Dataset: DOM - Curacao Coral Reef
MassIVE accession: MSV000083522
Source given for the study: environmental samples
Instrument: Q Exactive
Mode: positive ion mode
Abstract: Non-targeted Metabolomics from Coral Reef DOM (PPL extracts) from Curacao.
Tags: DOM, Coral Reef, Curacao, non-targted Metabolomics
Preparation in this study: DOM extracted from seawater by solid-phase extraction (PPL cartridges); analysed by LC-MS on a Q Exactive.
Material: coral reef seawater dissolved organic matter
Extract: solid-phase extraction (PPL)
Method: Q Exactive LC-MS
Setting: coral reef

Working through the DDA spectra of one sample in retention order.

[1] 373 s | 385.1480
117.0548/13%(C5H9O3+)  117.0911/31%(C6H13O2+)  118.0944/13%  176.1366/9%  195.0630/22%(C8H12NaO4+)  213.0736/30%(C8H14NaO5+)  281.0998/29%(C12H18NaO6+)  299.1100/26%(C12H20NaO7+ (loss of C4H6O2))
368.2728/10%  385.1471/100%(C16H26NaO9+ precursor)
Annotation: C16H26NaO9+; most likely C16H26O9 as [M+Na]+. No structure assigned.
Possible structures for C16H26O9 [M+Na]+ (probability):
- 0.46 CC(O)CC(=O)OC(C)CC(=O)OC(C)CC(=O)OC(C)CC(=O)O
- 0.04 CCC(O)C(=O)OC(CC)C(=O)OC(CC)C(=O)OC(CC)C(=O)O
- 0.50 something else

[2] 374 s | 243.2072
81.0702/8%(C6H9+)  95.0856/6%(C7H11+)  107.0857/5%(C8H11+)  121.1013/5%(C9H13+)  163.1483/10%(C12H19+ (loss of CH8N2O2))  180.1748/22%(C12H22N+ (loss of CH5NO2))  197.1173/7%  208.1697/5%(C13H22NO+ (loss of H2O + NH3))
226.1804/100%(C13H24NO2+ (loss of NH3))  243.2068/5%(C13H27N2O2+ precursor)
Annotation: C13H27N2O2+; most likely C13H26N2O2 as [M+H]+. No structure assigned. Class: Fatty Acyls.
Possible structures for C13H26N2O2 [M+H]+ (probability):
- 0.39 tridecanediamide, NC(=O)CCCCCCCCCCCC(N)=O
- 0.61 something else

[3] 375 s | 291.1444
87.0443/81%(C4H7O2+)  101.0599/100%(C5H9O2+)  105.0548/5%(C4H9O3+)  119.0704/65%(C5H11O3+)  155.0704/20%(C8H11O3+)  173.0812/9%(C8H13O4+)  187.0969/3%  191.0915/2%
205.1078/4%  273.1493/2%
Annotation: C13H23O7+; most likely C13H22O7 as [M+H]+. No structure assigned.
Possible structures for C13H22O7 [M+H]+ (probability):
- 0.34 COC(=O)CC(C)OC(=O)CC(C)OC(=O)CC(C)O
- 0.66 something else

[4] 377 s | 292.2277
91.0543/52%(C7H7+)  101.0599/1%  161.0962/1%  200.1646/31%(C11H22NO2+ (loss of C7H8))  232.0988/1%  260.0932/1%  260.1279/1%  274.1097/1%
274.1461/1%  292.2274/100%(C18H30NO2+ precursor)
Annotation: C18H30NO2+; most likely C18H30NO2 as [M]+. No structure assigned. Class: Benzene and substituted derivatives.
Possible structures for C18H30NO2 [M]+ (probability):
- 0.13 C[N+](C)(CCCCCCCCC(=O)O)Cc1ccccc1 (in silico)
- 0.87 something else

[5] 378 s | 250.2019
81.0702/21%(C6H9+)  97.0650/9%(C6H9O+)  99.0806/49%(C6H11O+)  101.0963/9%(C6H13O+)  115.0755/44%(C6H11O2+)  117.0912/17%(C6H13O2+)  157.1226/100%(C9H17O2+ (loss of C3H11NO2))  176.1069/13%
218.0820/10%  233.1751/49%(C12H25O4+ (loss of NH3))
Annotation: C12H28NO4+; most likely C12H24O4 as [M+NH4]+. No structure assigned.

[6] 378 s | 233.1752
81.0702/98%(C6H9+)  97.0650/35%(C6H9O+)  99.0806/100%(C6H11O+)  115.0756/98%(C6H11O2+)  117.0912/26%(C6H13O2+)  145.1016/20%(C11H13+ (loss of CH12O4))  157.1225/76%(C9H17O2+ (loss of C3H8O2))  159.1172/19%
173.0962/30%  187.1115/20%
Annotation: The ion is C12H25O4+.

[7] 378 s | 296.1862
80.0497/16%(C5H6N+)  107.0856/15%(C8H11+)  135.0807/14%(C9H11O+)  140.0707/10%(C7H10NO2+)  167.1068/12%(C10H15O2+)  190.1592/51%(C13H20N+)  191.1432/11%(C13H19O+)  214.1076/25%(C10H16NO4+ (loss of C6H10))
250.1804/85%(C15H24NO2+ (loss of CH2O2))  296.1859/100%(C16H26NO4+ precursor)
Annotation: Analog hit: Dainic Acid A | CC(C)=CCC=C(C)C1CNC(C(=O)O)C1CC(=O)O | [M+H]+ | delta +14.0157 | +CH2. 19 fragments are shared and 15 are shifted. Likely C16H25NO4, observed as [M+H]+. Likely change: one more CH2 (methylated form or homolog). Treat the relationship as a lead only.

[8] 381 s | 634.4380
87.0443/37%(C4H7O2+)  89.0599/100%(C4H9O2+)  99.0807/11%(C6H11O+)  101.0598/10%(C5H9O2+)  103.0755/16%(C5H11O2+)  117.0548/19%(C5H9O3+)  131.0706/17%(C6H11O3+)  133.0861/65%(C6H13O3+)
147.1017/18%(C7H15O3+)  177.1123/12%(C8H17O4+)
Annotation: C29H64NO13+; most likely C29H60O13 as [M+NH4]+. No structure assigned. Class: Organooxygen compounds.

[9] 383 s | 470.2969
81.0702/11%(C6H9+)  89.0599/38%(C4H9O2+)  99.0442/100%(C5H7O2+)  99.0805/25%(C6H11O+)  117.0547/11%(C5H9O3+)  133.0860/40%(C6H13O3+)  143.1066/10%(C8H15O2+)  435.1539/13%
453.2663/13%  470.2974/14%(C21H44NO10+ precursor)
Annotation: C21H44NO10+; most likely C21H40O10 as [M+NH4]+. No structure assigned.

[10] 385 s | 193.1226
83.0494/31%(C5H7O+)  105.0700/38%(C8H9+ (loss of C4H8O2))  109.0649/36%(C7H9O+ (loss of C5H8O))  119.0493/51%(C8H7O+ (loss of C4H10O))  120.0526/86%  135.0805/60%(C9H11O+ (loss of C3H6O))  147.1170/100%(C11H15+ (loss of CH2O2))  151.1119/28%(C10H15O+ (loss of C2H2O))
175.1119/29%(C12H15O+ (loss of H2O))  193.1225/83%(C12H17O2+ precursor)
Annotation: The ion is C12H17O2+. May be an in-source fragment.

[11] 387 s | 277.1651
97.1013/67%(C7H13+)  107.0857/28%(C8H11+)  125.0962/100%(C8H13O+)  135.0805/22%(C9H11O+)  153.0911/17%  189.1123/29%(C9H17O4+ (loss of C4H8O2))  203.1277/57%(C10H19O4+ (loss of C3H6O2))  204.1021/30%
227.1280/23%(C12H19O4+ (loss of CH6O2))  259.1544/39%(C13H23O5+ (loss of H2O))
Annotation: C13H25O6+; most likely C13H24O6 as [M+H]+. No structure assigned.
Possible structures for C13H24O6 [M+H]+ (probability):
- 0.14 9-O-(2,3-dihydroxypropyl) 1-O-methyl nonanedioate, COC(=O)CCCCCCCC(=O)OCC(O)CO (in silico)
- 0.86 something else

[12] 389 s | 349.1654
157.1012/24%(C12H13+)  229.1226/24%(C15H17O2+)  243.1382/30%(C16H19O2+)  257.1538/32%(C17H21O2+ (loss of C2H4O4))  285.1492/38%(C18H21O3+ (loss of CH2O2 + H2O))  289.1440/24%(C17H21O4+ (loss of C2H4O2))  303.1596/42%(C18H23O4+ (loss of CH2O2))  313.1435/25%(C19H21O4+ (loss of 2 H2O))
331.1542/64%(C19H23O5+ (loss of H2O))  349.1648/100%(C19H25O6+ precursor)
Annotation: The ion is C19H25O6+.

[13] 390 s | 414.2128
89.0598/35%(C4H9O2+)  273.1485/38%(C17H21O3+)  301.1436/48%(C18H21O4+)  315.1594/45%(C19H23O4+ (loss of CH9NO4))  319.1541/47%(C18H23O5+ (loss of C2H9NO3))  333.1700/57%(C19H25O5+ (loss of CH7NO3))  347.1494/47%(C19H23O6+ (loss of CH9NO2))  351.1808/34%(C19H27O6+ (loss of CH5NO2))
361.1643/72%(C20H25O6+ (loss of 2 H2O + NH3))  379.1757/100%(C20H27O7+ (loss of H2O + NH3))
Annotation: C20H32NO8+; most likely C20H28O8 as [M+NH4]+. No structure assigned.

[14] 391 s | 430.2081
257.1184/40%  289.1439/40%(C17H21O4+)  303.1232/42%(C17H19O5+)  317.1391/56%(C18H21O5+)  335.1497/62%(C18H23O6+ (loss of C2H9NO3))  363.1441/73%(C19H23O7+ (loss of CH9NO2))  367.1758/42%(C19H27O7+ (loss of CH5NO2))  377.1587/51%(C20H25O7+ (loss of 2 H2O + NH3))
381.1546/46%(C19H25O8+ (loss of CH7NO))  395.1709/100%(C20H27O8+ (loss of H2O + NH3))
Annotation: C20H32NO9+; most likely C20H28O9 as [M+NH4]+. No structure assigned.

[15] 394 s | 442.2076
87.0442/89%(C4H7O2+)  101.0598/48%(C5H9O2+)  115.0756/52%(C6H11O2+)  117.0547/100%(C5H9O3+)  329.1382/38%(C19H21O5+)  347.1490/42%(C19H23O6+ (loss of C2H9NO3))  361.1649/36%(C20H25O6+ (loss of CH7NO3))  375.1440/39%(C20H23O7+ (loss of CH9NO2))
389.1566/42%  407.1667/72%
Annotation: C21H32NO9+; most likely C21H28O9 as [M+NH4]+. No structure assigned.

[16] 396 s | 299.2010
123.0805/21%(C8H11O+)  197.1326/49%(C15H17+)  199.1117/14%(C14H15O+)  211.1120/54%(C15H15O+ (loss of C5H12O))  211.1472/17%  223.1119/17%  241.1589/16%(C17H21O+ (loss of C3H6O))  253.1953/100%(C19H25+ (loss of CH2O2))
281.1904/43%(C20H25O+ (loss of H2O))  299.2016/41%(C20H27O2+ precursor)
Annotation: The ion is C20H27O2+.

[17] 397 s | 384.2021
99.0441/30%(C5H7O2+)  271.1338/33%(C17H19O3+)  289.1444/47%(C17H21O4+ (loss of C2H9NO3))  303.1602/53%(C18H23O4+ (loss of CH7NO3))  317.1393/33%(C18H21O5+ (loss of CH9NO2))  321.1705/44%(C18H25O5+ (loss of CH5NO2))  331.1555/49%(C19H23O5+ (loss of 2 H2O + NH3))  335.1504/36%(C18H23O6+ (loss of CH7NO))
349.1660/100%(C19H25O6+ (loss of H2O + NH3))  367.1767/61%(C19H27O7+ (loss of NH3))
Annotation: C19H30NO7+; most likely C19H26O7 as [M+NH4]+. No structure assigned.

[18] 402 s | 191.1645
75.0444/7%(C3H7O2+)  99.0805/10%(C6H11O+ (loss of C4H12O2))  115.1119/12%(C7H15O+ (loss of C3H8O2))  117.0911/100%(C6H13O2+ (loss of C4H10O))  121.1013/7%(C9H13+ (loss of CH10O3))  131.0493/5%  131.0856/7%  145.1013/8%
149.0963/14%  173.0961/5%
Annotation: C10H23O3+; most likely C10H22O3 as [M+H]+. No structure assigned.

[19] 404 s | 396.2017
283.1335/30%(C18H19O3+)  301.1439/40%(C18H21O4+ (loss of C2H9NO3))  315.1592/50%(C19H23O4+ (loss of CH7NO3))  319.1550/26%(C18H23O5+ (loss of C2H7NO2))  333.1700/41%(C19H25O5+ (loss of CH5NO2))  343.1539/50%(C20H23O5+ (loss of 2 H2O + NH3))  347.1489/27%(C19H23O6+ (loss of CH7NO))  361.1648/100%(C20H25O6+ (loss of H2O + NH3))
379.1768/71%  396.2043/36%(C20H30NO7+ precursor)
Annotation: C20H30NO7+; most likely C20H26O7 as [M+NH4]+. No structure assigned.

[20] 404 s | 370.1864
275.1279/45%(C16H19O4+ (loss of C2H9NO3))  289.1436/40%(C17H21O4+ (loss of CH7NO3))  293.1374/37%  303.1227/41%(C17H19O5+ (loss of CH9NO2))  307.1541/64%(C17H23O5+ (loss of CH5NO2))  317.1746/39%  321.1331/37%(C17H21O6+ (loss of CH7NO))  335.1485/100%(C18H23O6+ (loss of H2O + NH3))
335.1857/51%  353.1591/74%(C18H25O7+ (loss of NH3))
Annotation: C18H28NO7+; most likely C18H24O7 as [M+NH4]+. No structure assigned.

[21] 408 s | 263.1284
81.0338/15%(C5H5O+)  91.0544/15%(C7H7+)  107.0492/27%(C7H7O+)  149.0600/19%(C9H9O2+)  157.1014/15%(C12H13+)  159.0805/15%(C11H11O+)  185.0961/22%(C13H13O+ (loss of C2H6O3))  203.1067/66%(C13H15O2+ (loss of C2H4O2))
245.1173/100%(C15H17O3+ (loss of H2O))  263.1274/68%(C15H19O4+ precursor)
Annotation: The ion is C15H19O4+.

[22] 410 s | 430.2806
125.0962/16%(C8H13O+)  197.1326/19%(C15H17+)  211.1486/17%(C16H19+)  239.1439/17%  239.1797/34%  257.1903/21%  281.1902/45%(C20H25O+)  299.2009/100%(C20H27O2+)
317.2109/30%(C20H29O3+)  359.2225/18%(C22H31O4+ (loss of H9NO3))
Annotation: C22H40NO7+; most likely C22H36O7 as [M+NH4]+. No structure assigned. Class: Prenol lipids.

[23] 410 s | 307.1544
83.0493/28%(C5H7O+)  85.0650/26%(C5H9O+)  107.0856/34%(C8H11+)  229.1223/26%(C15H17O2+ (loss of C2H6O3))  243.1381/32%(C16H19O2+ (loss of CH2O2 + H2O))  257.1174/30%(C16H17O3+ (loss of CH6O2))  261.1488/35%(C16H21O3+ (loss of CH2O2))  289.1438/32%(C17H21O4+ (loss of H2O))
289.1802/26%  307.1544/100%(C17H23O5+ precursor)
Annotation: C17H23O5+; most likely C17H22O5 as [M+H]+. No structure assigned.

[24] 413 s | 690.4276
81.0701/8%(C6H9+)  87.0443/14%(C4H7O2+)  89.0599/84%(C4H9O2+)  99.0442/100%(C5H7O2+)  99.0805/20%(C6H11O+)  133.0860/55%(C6H13O3+)  143.0704/6%(C7H11O3+)  143.1066/8%(C8H15O2+)
177.1123/15%(C8H17O4+)  187.1328/8%(C10H19O3+)
Annotation: C31H64NO15+; most likely C31H60O15 as [M+NH4]+. No structure assigned. Class: Organooxygen compounds.
Possible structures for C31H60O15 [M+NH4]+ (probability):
- 0.19 C#CCOCCOCCOCCOCCOCCOCCOCCOCCOCCOCCOCCOCCOCCOCCO
- 0.06 C=CC(=O)OCCOCCOCCOCCOCCOCCOCCOCCOCCOCCOCCOCCOCCOCC
- 0.75 something else

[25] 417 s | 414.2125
165.0914/56%(C10H13O2+)  199.1444/60%  301.1434/65%(C18H21O4+)  319.1543/62%(C18H23O5+ (loss of C2H9NO3))  333.1698/72%(C19H25O5+ (loss of CH7NO3))  347.1490/67%(C19H23O6+ (loss of CH9NO2))  361.1642/72%(C20H25O6+ (loss of 2 H2O + NH3))  365.1601/52%(C19H25O7+ (loss of CH7NO))
379.1754/100%(C20H27O7+ (loss of H2O + NH3))  397.1912/53%
Annotation: C20H32NO8+; most likely C20H28O8 as [M+NH4]+. No structure assigned.

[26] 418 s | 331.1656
136.0758/17%(C8H10NO+)  148.0757/46%(C9H10NO+)  174.0914/6%(C11H12NO+)  176.0707/7%(C10H10NO2+)  180.1020/100%(C10H14NO2+)  194.0813/16%(C10H12NO3+)  208.0970/67%(C11H14NO3+)  229.1345/7%(C14H17N2O+)
271.1445/12%(C16H19N2O2+ (loss of C2H4O2))  299.1391/9%(C17H19N2O3+ (loss of CH4O))
Annotation: The ion is C18H23N2O4+.

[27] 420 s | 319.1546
157.1013/20%(C12H13+)  199.1116/29%(C14H15O+)  213.1276/35%(C15H17O+)  241.1224/55%(C16H17O2+ (loss of C2H6O3))  255.1382/63%(C17H19O2+ (loss of CH2O2 + H2O))  259.1337/37%(C16H19O3+ (loss of C2H4O2))  273.1487/35%(C17H21O3+ (loss of CH2O2))  283.1331/29%(C18H19O3+ (loss of 2 H2O))
301.1447/100%(C18H21O4+ (loss of H2O))  319.1541/92%(C18H23O5+ precursor)
Annotation: The ion is C18H23O5+. Co-elutes with 25, which gives this ion as a fragment: possibly formed in the source.

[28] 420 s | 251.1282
107.0856/14%(C8H11+)  125.0234/33%(C6H5O3+)  145.1012/13%(C11H13+)  191.1066/22%(C12H15O2+ (loss of C2H4O2))  193.0861/43%(C11H13O3+ (loss of C3H6O))  205.1226/15%(C13H17O2+ (loss of CH2O2))  209.1173/49%(C12H17O3+ (loss of C2H2O))  233.1175/16%(C14H17O3+ (loss of H2O))
233.1534/20%  251.1281/100%(C14H19O4+ precursor)
Annotation: The ion is C14H19O4+.

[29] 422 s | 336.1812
199.1120/10%(C14H15O+)  213.1276/12%(C15H17O+)  218.1180/12%(C13H16NO2+)  241.1226/29%(C16H17O2+ (loss of C2H9NO3))  255.1383/36%(C17H19O2+ (loss of CH7NO3))  259.0966/10%(C15H15O4+ (loss of C3H11NO))  259.1329/17%(C16H19O3+ (loss of C2H7NO2))  283.1335/14%(C18H19O3+ (loss of 2 H2O + NH3))
301.1438/100%(C18H21O4+ (loss of H2O + NH3))  319.1544/77%(C18H23O5+ (loss of NH3))
Annotation: C18H26NO5+; most likely C18H22O5 as [M+NH4]+. No structure assigned.

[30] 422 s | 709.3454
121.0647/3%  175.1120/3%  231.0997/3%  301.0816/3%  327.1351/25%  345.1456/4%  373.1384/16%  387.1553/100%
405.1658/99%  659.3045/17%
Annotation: No annotation.

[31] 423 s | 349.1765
212.1070/4%  229.1356/6%  240.1019/3%  243.1144/9%  257.1288/73%(C15H17N2O2+ (loss of C3H8O3))  285.1236/100%(C16H17N2O3+ (loss of C2H8O2))  303.1592/2%  317.1498/35%(C17H21N2O4+ (loss of CH4O))
331.1539/3%  331.1907/5%
Annotation: C18H25N2O5+; most likely C18H24N2O5 as [M+H]+. No structure assigned.

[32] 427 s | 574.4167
75.0444/55%(C3H7O2+)  99.0805/34%(C6H11O+)  113.0598/34%(C6H9O2+)  115.0756/88%(C6H11O2+)  117.0547/58%(C5H9O3+)  117.0912/63%(C6H13O2+)  131.0704/46%(C6H11O3+)  133.0860/100%(C6H13O3+)
173.1173/59%(C9H17O3+)  191.1281/55%(C9H19O4+)
Annotation: C27H60NO11+; most likely C27H56O11 as [M+NH4]+. No structure assigned.

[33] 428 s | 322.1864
83.0494/42%(C5H7O+)  87.0443/35%(C4H7O2+)  101.0599/100%(C5H9O2+)  119.0705/67%(C5H11O3+)  155.0706/11%(C8H11O3+)  169.0862/12%(C9H13O3+)  187.0967/18%(C9H15O4+)  205.1071/21%(C9H17O5+)
241.1061/6%  273.1337/6%(C13H21O6+ (loss of CH7NO))
Annotation: C14H28NO7+; most likely C14H24O7 as [M+NH4]+. No structure assigned.
Possible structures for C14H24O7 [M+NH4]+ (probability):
- 0.14 COC(=O)CC(C)OC(=O)CC(C)OC(=O)CC(C)OC
- 0.86 something else

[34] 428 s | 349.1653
123.0805/46%(C8H11O+)  243.1384/42%(C16H19O2+)  271.1332/38%(C17H19O3+ (loss of C2H6O3))  285.1493/38%(C18H21O3+ (loss of CH2O2 + H2O))  285.1851/41%  303.1592/44%(C18H23O4+ (loss of CH2O2))  313.1803/35%  331.1540/53%(C19H23O5+ (loss of H2O))
331.1911/49%  349.1633/100%(C19H25O6+ precursor)
Annotation: The ion is C19H25O6+.

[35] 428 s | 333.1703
115.0755/24%(C6H11O2+)  227.1429/23%(C16H19O+)  241.1225/24%(C16H17O2+ (loss of C3H8O3))  255.1374/23%(C17H19O2+ (loss of C2H6O3))  269.1538/27%(C18H21O2+ (loss of CH2O2 + H2O))  287.1645/33%(C18H23O3+ (loss of CH2O2))  301.1441/36%(C18H21O4+ (loss of CH4O))  315.1596/47%(C19H23O4+ (loss of H2O))
315.1963/24%  333.1691/100%(C19H25O5+ precursor)
Annotation: The ion is C19H25O5+.

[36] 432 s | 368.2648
85.0286/17%(C4H5O2+)  99.0442/6%(C5H7O2+)  101.0599/100%(C5H9O2+)  115.1119/8%(C7H15O+)  191.1642/17%(C10H23O3+)  287.1645/8%  305.1755/8%  315.1593/8%
333.1703/18%  351.1810/14%
Annotation: C17H38NO7+; most likely C17H34O7 as [M+NH4]+. No structure assigned.

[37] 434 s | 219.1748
105.0700/1%(C8H9+)  119.0856/11%(C9H11+)  131.0856/2%(C10H11+ (loss of C5H12O))  133.1012/2%(C10H13+ (loss of C5H10O))  145.1011/1%(C11H13+ (loss of C4H10O))  149.0962/2%(C10H13O+ (loss of C5H10))  159.0806/3%  159.1171/2%(C12H15+ (loss of C3H8O))
203.1432/19%(C14H19O+ (loss of CH4))  219.1746/100%(C15H23O+ precursor)
Annotation: The ion is C15H23O+.

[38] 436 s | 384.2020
224.1284/100%(C12H18NO3+)  229.1221/21%  289.1439/28%(C17H21O4+ (loss of C2H9NO3))  303.1593/29%(C18H23O4+ (loss of CH7NO3))  317.1388/24%(C18H21O5+ (loss of CH9NO2))  321.1701/27%(C18H25O5+ (loss of CH5NO2))  331.1906/22%  335.1493/32%(C18H23O6+ (loss of CH7NO))
349.1649/51%(C19H25O6+ (loss of H2O + NH3))  367.1754/44%(C19H27O7+ (loss of NH3))
Annotation: The ion is C19H30NO7+.
